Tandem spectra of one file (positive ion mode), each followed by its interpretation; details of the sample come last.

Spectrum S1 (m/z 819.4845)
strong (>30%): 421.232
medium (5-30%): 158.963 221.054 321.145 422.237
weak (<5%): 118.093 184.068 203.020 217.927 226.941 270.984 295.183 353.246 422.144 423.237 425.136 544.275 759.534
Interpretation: The ion is C36H78NaO14P2+. Likely class: Organic phosphoric acids and derivatives. Elutes at 656 s.
Ranked candidates for C18H39O7P [2M+Na]+: Tri(butoxyethyl)phosphate, CCCCOCCOP(=O)(OCCOCCCC)OCCOCCCC (30%); not listed (70%)

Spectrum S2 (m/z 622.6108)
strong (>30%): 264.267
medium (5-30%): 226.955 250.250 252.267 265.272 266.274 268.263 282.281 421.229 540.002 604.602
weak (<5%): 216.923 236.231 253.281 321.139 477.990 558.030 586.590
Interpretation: [M+H]+ of Cer 18:1;O2/22:0, C40H79NO3 (rule-based lipid annotation). Double-bond positions are not determined. Elutes at 697 s.
Peak assignments: 604.602: C40H78NO2+ (H2O lost); 586.590: C40H76NO+ (2 H2O lost); 282.281: C18H36NO+; 268.263: C17H34NO+; 264.267: C18H34N+; 252.267: C17H34N+; 250.250: C17H32N+

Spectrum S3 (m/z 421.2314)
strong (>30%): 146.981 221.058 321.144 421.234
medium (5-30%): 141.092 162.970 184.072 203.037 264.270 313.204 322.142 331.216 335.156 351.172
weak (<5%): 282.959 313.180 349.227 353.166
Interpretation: [M+Na]+ of C18H39O7P. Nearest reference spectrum Tri(butoxyethyl)phosphate, CCCCOCCOP(=O)(OCCOCCCC)OCCOCCCC; the fit is partial, so an isomer is as likely. Belongs to Organic phosphoric acids and derivatives. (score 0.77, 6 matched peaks). Elutes at 748 s.
Peak assignments: 421.234: C18H39NaO7P+ precursor; 321.144: C12H27NaO6P+; 146.981: C2H5NaO4P+

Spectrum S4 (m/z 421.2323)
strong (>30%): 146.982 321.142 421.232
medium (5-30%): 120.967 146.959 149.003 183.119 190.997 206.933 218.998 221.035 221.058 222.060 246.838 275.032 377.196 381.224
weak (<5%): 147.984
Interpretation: [M+Na]+ of C18H39O7P. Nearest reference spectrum Tri(butoxyethyl)phosphate, CCCCOCCOP(=O)(OCCOCCCC)OCCOCCCC; the fit is partial, so an isomer is as likely. Compound class: Organic acids and derivatives / Organic phosphoric acids and derivatives. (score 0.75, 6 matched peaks). Elutes at 810 s.
Peak assignments: 421.232: C18H39NaO7P+ precursor; 321.142: C12H27NaO6P+; 146.982: C2H5NaO4P+; 120.967: C2H2O4P+

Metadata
Source given for the study: animalia
Acquired on: maXis
Preparation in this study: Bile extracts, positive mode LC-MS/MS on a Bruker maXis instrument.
Method: positive mode LC-MS/MS, maXis
Material: bile
Dataset: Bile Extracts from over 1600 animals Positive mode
Keywords: Bile Acids, Animals, Bile Salts
Repository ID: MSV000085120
